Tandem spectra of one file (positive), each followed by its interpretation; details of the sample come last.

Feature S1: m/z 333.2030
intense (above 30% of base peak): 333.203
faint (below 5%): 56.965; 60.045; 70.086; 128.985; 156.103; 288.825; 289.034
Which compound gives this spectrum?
Unassigned. Energy setting: 27.5.

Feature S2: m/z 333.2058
intense (above 30% of base peak): 57.071 [C4H9+]; 123.044 [C7H7O2+]; 165.091 [C10H13O2+]; 175.075 [C11H11O2+]; 217.086 [C13H13O3+]; 291.159 [C17H23O4+ loss of C3H6]; 333.205 [precursor]
moderate (5-30%): 67.055 [C5H7+]; 79.055 [C6H7+]; 81.070 [C6H9+]; 91.055 [C7H7+]; 109.102 [C8H13+]; 135.044 [C8H7O2+]; 137.059 [C8H9O2+]; 145.065 [C10H9O+]; 147.081 [C10H11O+]; 149.060 [C9H9O2+]; 161.059 [C10H9O2+]; 173.060 [C11H9O2+]; 189.091 [C12H13O2+]; 199.075; 217.122 [C14H17O2+]
What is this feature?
Ion C20H29O4+, likely [M+H]+ of C20H28O4; structure open. Energy setting: 27.5.

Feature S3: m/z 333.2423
intense (above 30% of base peak): 151.039 [C8H7O3+]
moderate (5-30%): 55.055 [C4H7+]; 67.055 [C5H7+]; 69.071 [C5H9+]; 81.070; 83.086 [C6H11+]; 91.055 [C7H7+]; 95.086 [C7H11+]; 105.070; 107.049 [C7H7O+]; 133.065 [C9H9O+]; 145.065 [C10H9O+]; 147.081 [C10H11O+]; 161.059 [C10H9O2+]; 179.070 [C10H11O3+]; 193.086 [C11H13O3+]; 315.233 [C21H31O2+ loss of H2O]; 333.242 [precursor]
faint (below 5%): 57.071 [C4H9+]; 105.034 [C7H5O+]; 131.086 [C10H11+]; 135.044 [C8H7O2+]
Annotation?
Level 3: related to the [M+H]+ ion of Ginkgolic acid ii, CCCCCCC=CCCCCCCCCCc1cccc(O)c1C(=O)O, with -C3H6 (-42.0470 Da). Likely C21H32O3, observed as [M+H]+. The scaffold is a hypothesis. Energy setting: 27.5.

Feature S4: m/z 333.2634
intense (above 30% of base peak): 67.055 [C5H7+]; 69.071 [C5H9+]; 81.070 [C6H9+]; 95.086 [C7H11+]; 109.102 [C8H13+]; 279.231 [C18H31O2+ loss of 3 H2O]
moderate (5-30%): 55.055 [C4H7+]; 71.050 [C4H7O+]; 79.055 [C6H7+]; 83.086 [C6H11+]; 91.054 [C7H7+]; 93.070 [C7H9+]; 97.102 [C7H13+]; 105.071 [C8H9+]; 107.086 [C8H11+]; 121.102 [C9H13+]; 123.117 [C9H15+]; 133.102 [C10H13+]; 135.117 [C10H15+]; 137.133 [C10H17+]; 261.221 [C18H29O+ loss of H8O4]; 297.244
Which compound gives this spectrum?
Ion C18H37O5+, likely [M+H]+ of C18H36O5; structure open. Likely class: Fatty Acyls. Energy setting: 27.5.
Chance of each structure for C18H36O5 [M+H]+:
- CCCCCC(O)C(O)CC(O)CCCCCCCCC(=O)O (in silico): 5%
- 9,10,13-trihydroxystearic acid, CCCCCC(O)CCC(O)C(O)CCCCCCCC(=O)O: 4%
- 9,12,13-trihydroxyoctadecanoic acid, CCCCCC(O)C(O)CCC(O)CCCCCCCC(=O)O (in silico): 3%
- none of these: 88%

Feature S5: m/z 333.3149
intense (above 30% of base peak): 67.055 [C5H7+]; 69.071 [C5H9+]; 81.071 [C6H9+]; 93.070 [C7H9+]; 95.086 [C7H11+]; 109.102 [C8H13+]; 333.314 [precursor]
moderate (5-30%): 55.055 [C4H7+]; 57.071 [C4H9+]; 71.086 [C5H11+]; 79.055 [C6H7+]; 83.086 [C6H11+]; 97.102 [C7H13+]; 105.070 [C8H9+]; 107.086 [C8H11+]; 119.086 [C9H11+]; 121.101 [C9H13+]; 123.117 [C9H15+]; 135.117 [C10H15+]; 149.133 [C11H17+]; 275.273; 315.305 [C23H39+ loss of H2O]
Annotation?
The ion is C23H41O+. Energy setting: 27.5.

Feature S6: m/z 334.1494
intense (above 30% of base peak): 137.060 [C8H9O2+]
moderate (5-30%): 122.036
faint (below 5%): 85.029 [C4H5O2+]
What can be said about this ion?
The ion is C14H24NO8+. Likely class: Organooxygen compounds. Energy setting: 27.5.

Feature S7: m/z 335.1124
intense (above 30% of base peak): 139.039 [C7H7O3+]; 167.070 [C9H11O3+]
moderate (5-30%): 177.054 [C10H9O3+]
faint (below 5%): 107.049 [C7H7O+]; 111.045 [C6H7O2+]; 123.044 [C7H7O2+]; 131.049 [C9H7O+]; 137.060 [C8H9O2+]; 149.060 [C9H9O2+]; 163.039 [C9H7O3+]
Annotation?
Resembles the [M+H]+ spectrum of epicatechin (Oc1cc(O)c2c(c1)OC(c1ccc(O)c(O)c1)C(O)C2, m/z 291.0863); the precursor differs by +C2H4O. Likely C17H18O7, observed as [M+H]+. The scaffold is a hypothesis. Energy setting: 27.5.

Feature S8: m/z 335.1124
intense (above 30% of base peak): 139.039 [C7H7O3+]; 167.070 [C9H11O3+]
moderate (5-30%): 177.054 [C10H9O3+]
faint (below 5%): 111.044 [C6H7O2+]; 123.044 [C7H7O2+]; 131.049; 163.039 [C9H7O3+]
Annotation?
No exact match. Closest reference: 3`,4,4`,5,7-Pentahydroxyflavan, Oc1cc(O)c2c(c1)OC(c1ccc(O)c(O)c1)CC2O ([M+H]+ 291.0863), shifted by +44.0262 (+C2H4O). Formula C17H18O7, [M+H]+. The scaffold is a hypothesis. Energy setting: 27.5.

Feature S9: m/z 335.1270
intense (above 30% of base peak): 56.050 [C3H6N+]; 61.011 [C2H5S+]; 84.045 [C4H6NO+]; 102.055 [C4H8NO2+]; 104.053 [C4H10NS+]; 144.066 [C6H10NO3+]; 162.076 [C6H12NO4+]
moderate (5-30%): 56.966; 60.045 [C2H6NO+]; 70.066 [C4H8N+]; 72.081 [C4H10N+]; 86.097 [C5H12N+]; 95.086 [C7H11+]; 98.061 [C5H8NO+]; 116.071 [C5H10NO2+]; 120.081 [C8H10N+]; 143.118 [C7H15N2O+]; 146.064 [C6H12NOS+]; 174.059 [C7H12NO2S+]
faint (below 5%): 67.055 [C5H7+]; 81.071 [C6H9+]; 318.013
What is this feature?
Ion C13H23N2O6S+, likely [M+H]+ of C13H22N2O6S; structure open. Likely class: Carboxylic acids and derivatives. Energy setting: 27.5.
Chance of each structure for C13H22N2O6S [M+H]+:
- COC(=O)C(CCC(=O)O)NC(=O)C(CCSC)NC(C)=O (in silico): 20%
- none of these: 80%

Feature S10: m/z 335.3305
intense (above 30% of base peak): 55.055 [C4H7+]; 67.055 [C5H7+]; 69.071 [C5H9+]; 81.070 [C6H9+]; 83.086 [C6H11+]; 95.086 [C7H11+]; 97.102 [C7H13+]; 109.101 [C8H13+]
moderate (5-30%): 57.071 [C4H9+]; 71.050 [C4H7O+]; 71.086 [C5H11+]; 79.055 [C6H7+]; 85.065 [C5H9O+]; 93.070 [C7H9+]; 107.086 [C8H11+]; 111.117 [C8H15+]; 121.102 [C9H13+]; 123.117 [C9H15+]; 135.117 [C10H15+]; 149.132 [C11H17+]; 317.320; 335.330 [precursor]
What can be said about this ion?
The ion is C23H43O+. Energy setting: 27.5.

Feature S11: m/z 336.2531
intense (above 30% of base peak): 133.065 [C9H9O+]; 135.080 [C9H11O+]; 318.242 [C20H32NO2+ loss of H2O]; 336.253 [precursor]
moderate (5-30%): 58.066 [C3H8N+]; 69.071 [C5H9+]; 81.071 [C6H9+]; 93.071 [C7H9+]; 95.086 [C7H11+]; 105.070 [C8H9+]; 107.086 [C8H11+]; 109.102 [C8H13+]; 121.065 [C8H9O+]; 121.101 [C9H13+]; 135.117 [C10H15+]; 147.081 [C10H11O+]; 157.066 [C11H9O+]; 167.072; 178.123 [C11H16NO+]; 199.113; 255.175 [C18H23O+ loss of C2H11NO2]; 300.233 [C20H30NO+ loss of 2 H2O]
Which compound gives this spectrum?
The ion is C20H34NO3+. Energy setting: 27.5.

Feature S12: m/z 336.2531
intense (above 30% of base peak): 121.065 [C8H9O+]; 133.065 [C9H9O+]; 135.081 [C9H11O+]; 318.242 [C20H32NO2+ loss of H2O]; 336.253 [precursor]
moderate (5-30%): 57.034 [C3H5O+]; 58.066 [C3H8N+]; 67.055 [C5H7+]; 79.055 [C6H7+]; 81.070 [C6H9+]; 93.070 [C7H9+]; 95.086 [C7H11+]; 105.070 [C8H9+]; 107.049 [C7H7O+]; 107.086 [C8H11+]; 109.102 [C8H13+]; 133.102 [C10H13+]; 139.112 [C9H15O+]; 147.080 [C10H11O+]; 166.123 [C10H16NO+]; 199.113; 300.233 [C20H30NO+ loss of 2 H2O]
Which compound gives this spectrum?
The ion is C20H34NO3+. Energy setting: 27.5.

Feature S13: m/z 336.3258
intense (above 30% of base peak): 55.055 [C4H7+]; 57.071 [C4H9+]; 67.055 [C5H7+]; 69.071 [C5H9+]; 81.071 [C6H9+]; 83.086 [C6H11+]; 95.086 [C7H11+]; 97.102 [C7H13+]; 109.102 [C8H13+]; 319.298; 336.327 [precursor]
moderate (5-30%): 71.086 [C5H11+]; 79.055 [C6H7+]; 91.055 [C7H7+]; 93.070 [C7H9+]; 111.081 [C7H11O+]; 111.117 [C8H15+]; 119.086 [C9H11+]; 121.102 [C9H13+]; 123.117 [C9H15+]; 135.118 [C10H15+]; 301.290 [C22H37+ loss of H2O + NH3]
Annotation?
The ion is C22H42NO+. Energy setting: 27.5.

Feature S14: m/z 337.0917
intense (above 30% of base peak): 163.039 [C9H7O3+]
moderate (5-30%): 89.039 [C7H5+]; 117.034 [C8H5O+]; 135.044 [C8H7O2+]; 145.028 [C9H5O2+]; 186.055
faint (below 5%): 95.049 [C6H7O+]; 139.039; 181.050
What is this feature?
Ion C16H17O8+, likely [M+H]+ of C16H16O8; structure open. Likely class: Cinnamic acids and derivatives. Energy setting: 27.5.
Chance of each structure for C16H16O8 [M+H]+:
- Dactylifric acid, O=C(C=Cc1ccc(O)c(O)c1)OC1C=C(C(=O)O)CC(O)C1O: 14%
- 3-Caffeoylquinic acid lactone, O=C(C=Cc1ccc(O)c(O)c1)OC1CC2(O)CC(OC2=O)C1O: 9%
- 4-o-caffeoylshikimic acid, O=C(C=Cc1ccc(O)c(O)c1)OC1C(O)C=C(C(=O)O)CC1O: 7%
- O=C(C=Cc1ccc(O)c(O)c1)OC12CC(O)C(O)C(C1)OC2=O: 5%
- none of these: 65%

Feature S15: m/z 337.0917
intense (above 30% of base peak): 163.039 [C9H7O3+]
moderate (5-30%): 89.039 [C7H5+]; 117.034 [C8H5O+]; 135.044 [C8H7O2+]; 145.028 [C9H5O2+]; 186.055
faint (below 5%): 95.049 [C6H7O+]; 139.039; 181.050
Best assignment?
Ion C16H17O8+, likely [M+H]+ of C16H16O8; structure open. Likely class: Cinnamic acids and derivatives. Energy setting: 27.5.
Chance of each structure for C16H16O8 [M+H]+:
- Dactylifric acid, O=C(C=Cc1ccc(O)c(O)c1)OC1C=C(C(=O)O)CC(O)C1O: 14%
- 3-Caffeoylquinic acid lactone, O=C(C=Cc1ccc(O)c(O)c1)OC1CC2(O)CC(OC2=O)C1O: 9%
- 4-o-caffeoylshikimic acid, O=C(C=Cc1ccc(O)c(O)c1)OC1C(O)C=C(C(=O)O)CC1O: 7%
- O=C(C=Cc1ccc(O)c(O)c1)OC12CC(O)C(O)C(C1)OC2=O: 5%
- none of these: 65%

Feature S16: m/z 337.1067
intense (above 30% of base peak): 56.965; 135.045 [C8H7O2+]; 159.044 [C10H7O2+]; 185.060 [C12H9O2+]; 189.069; 226.017; 249.090 [C17H13O2+ loss of C3H4O3]; 261.090 [C18H13O2+ loss of C2H4O3]; 270.719; 287.070; 289.087 [C19H13O3+ loss of CH4O2]; 306.370; 319.098 [C20H15O4+ loss of H2O]; 320.838; 337.108 [precursor]
Annotation?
The ion is C20H17O5+. Energy setting: 27.5.

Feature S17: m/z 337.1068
intense (above 30% of base peak): 135.044 [C8H7O2+]; 185.060 [C12H9O2+]; 203.086 [C16H11+]; 289.086 [C19H13O3+ loss of CH4O2]
moderate (5-30%): 71.050 [C4H7O+]; 129.070 [C10H9+]; 173.060 [C11H9O2+]; 187.075 [C12H11O2+]; 209.060 [C14H9O2+]; 215.071 [C13H11O3+]; 219.080 [C16H11O+]; 231.081 [C17H11O+]; 246.066; 259.074; 261.091 [C18H13O2+ loss of C2H4O3]; 266.058 [C16H10O4+•]; 267.065 [C16H11O4+ loss of C4H6O]; 277.086 [C18H13O3+ loss of C2H4O2]; 279.066 [C17H11O4+ loss of C3H6O]; 307.095; 319.098 [C20H15O4+ loss of H2O]; 337.107 [precursor]
What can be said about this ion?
[M+H-H2O]+, C20H18O6, c1cc2c(cc1C1OCC3C(c4ccc5c(c4)OCO5)OCC13)OCO2, Sesamin [level 2] Isomers are not excluded. (Lignans, neolignans and related compounds > Furanoid lignans). Energy setting: 27.5.

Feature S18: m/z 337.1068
intense (above 30% of base peak): 135.044 [C8H7O2+]; 185.059 [C12H9O2+]
moderate (5-30%): 79.055 [C6H7+]; 129.070 [C10H9+]; 149.060 [C9H9O2+]; 157.065 [C11H9O+]; 187.076 [C12H11O2+]; 191.086 [C15H11+]; 203.085 [C16H11+]; 215.070 [C13H11O3+]; 219.081 [C16H11O+]; 231.081 [C17H11O+]; 247.076 [C17H11O2+ loss of C3H6O3]; 249.091 [C17H13O2+ loss of C3H4O3]; 261.091 [C18H13O2+ loss of C2H4O3]; 277.086 [C18H13O3+ loss of C2H4O2]; 289.085; 307.097 [C19H15O4+ loss of CH2O]; 319.096; 337.107 [precursor]
faint (below 5%): 131.050 [C9H7O+]; 202.078
Best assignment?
The ion is C20H17O5+. Energy setting: 27.5.

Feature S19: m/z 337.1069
intense (above 30% of base peak): 135.044 [C8H7O2+]; 185.060 [C12H9O2+]; 289.085; 319.096 [C20H15O4+ loss of H2O]
moderate (5-30%): 129.071 [C10H9+]; 157.065 [C11H9O+]; 173.060 [C11H9O2+]; 187.076 [C12H11O2+]; 203.085 [C16H11+]; 209.061 [C14H9O2+]; 215.071 [C13H11O3+]; 231.080 [C17H11O+]; 237.056 [C15H9O3+]; 246.068; 249.091 [C17H13O2+ loss of C3H4O3]; 261.092 [C18H13O2+ loss of C2H4O3]; 266.057 [C16H10O4+•]; 267.064; 277.087 [C18H13O3+ loss of C2H4O2]; 279.065 [C17H11O4+ loss of C3H6O]; 307.096 [C19H15O4+ loss of CH2O]; 337.109 [precursor]
Which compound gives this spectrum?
[M+H-H2O]+, C20H18O6, c1cc2c(cc1C1OCC3C(c4ccc5c(c4)OCO5)OCC13)OCO2, Sesamin [level 2] Stereochemistry is not determined. Energy setting: 27.5.

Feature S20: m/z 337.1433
intense (above 30% of base peak): 107.050 [C7H7O+]; 337.142 [precursor]
moderate (5-30%): 91.054 [C7H7+]; 103.055 [C8H7+]; 119.050 [C8H7O+]; 131.049 [C9H7O+]; 135.044 [C8H7O2+]; 145.124; 180.831; 187.076 [C12H11O2+]; 203.086 [C16H11+]; 213.093; 231.081 [C17H11O+]; 232.088 [C17H12O+•]; 247.076 [C17H11O2+ loss of C4H10O2]; 247.112 [C18H15O+ loss of C3H6O3]; 261.090 [C18H13O2+ loss of C3H8O2]; 277.090; 289.086 [C19H13O3+ loss of C2H8O]; 305.321; 319.097
Annotation?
Best ion formula, uncertain: C21H21O4+. Energy setting: 27.5.

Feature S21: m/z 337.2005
intense (above 30% of base peak): 67.055 [C5H7+]; 69.071 [C5H9+]; 79.055 [C6H7+]; 81.071 [C6H9+]; 91.055 [C7H7+]; 93.070 [C7H9+]; 131.085 [C10H11+]; 337.201 [precursor]
moderate (5-30%): 57.034 [C3H5O+]; 69.034 [C4H5O+]; 95.086 [C7H11+]; 97.029 [C5H5O2+]; 97.065 [C6H9O+]; 105.070 [C8H9+]; 107.050 [C7H7O+]; 107.086 [C8H11+]; 109.102 [C8H13+]; 119.086 [C9H11+]; 121.101 [C9H13+]; 133.101 [C10H13+]; 149.097 [C10H13O+]; 217.158 [C15H21O+]
Which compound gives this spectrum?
The ion is C19H29O5+. Energy setting: 27.5.

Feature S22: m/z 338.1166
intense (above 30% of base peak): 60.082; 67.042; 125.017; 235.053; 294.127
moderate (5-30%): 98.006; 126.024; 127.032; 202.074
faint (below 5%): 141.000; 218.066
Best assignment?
Unknown. Energy setting: 27.5.

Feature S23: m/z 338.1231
intense (above 30% of base peak): 130.065 [C9H8N+]; 176.071 [C10H10NO2+]
moderate (5-30%): 85.029 [C4H5O2+]; 144.081 [C10H10N+]; 172.076 [C11H10NO+]; 218.081 [C12H12NO3+]
faint (below 5%): 69.034 [C4H5O+]; 97.029
Which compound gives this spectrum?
The ion is C16H20NO7+. Energy setting: 27.5.

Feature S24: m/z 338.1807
intense (above 30% of base peak): 69.071 [C5H9+]; 95.086 [C7H11+]; 99.044 [C5H7O2+]; 115.076 [C6H11O2+]; 141.091 [C8H13O2+]; 159.102 [C8H15O3+]
moderate (5-30%): 67.055 [C5H7+]; 71.050 [C4H7O+]; 85.029 [C4H5O2+]; 85.065 [C5H9O+]; 123.081 [C8H11O+]
faint (below 5%): 55.055 [C4H7+]; 57.034; 70.066
What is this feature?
Ion C14H28NO8+, likely [M+NH4]+ of C14H24O8; structure open. Energy setting: 27.5.

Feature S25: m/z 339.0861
intense (above 30% of base peak): 278.057 [C17H10O4+•]; 293.081 [C18H13O4+ loss of CH2O2]; 321.075 [C19H13O5+ loss of H2O]; 339.086 [precursor]
moderate (5-30%): 98.976; 116.986; 121.029 [C7H5O2+]; 140.002; 194.073 [C14H10O+•]; 205.065 [C15H9O+]; 222.067 [C15H10O2+•]; 223.076 [C15H11O2+]; 233.058; 234.067; 237.091 [C16H13O2+]; 250.063 [C16H10O3+•]; 251.070 [C16H11O3+ loss of C3H4O3]; 265.087 [C17H13O3+ loss of C2H2O3]; 279.064; 283.096 [C17H15O4+ loss of C2O2]; 297.991; 319.061
Annotation?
Ion C19H15O6+, likely [M+H]+ of C19H14O6; structure open. Energy setting: 27.5.

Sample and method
Species named by the depositors: Ginkgo biloba
Instrument: Q Exactive
Study: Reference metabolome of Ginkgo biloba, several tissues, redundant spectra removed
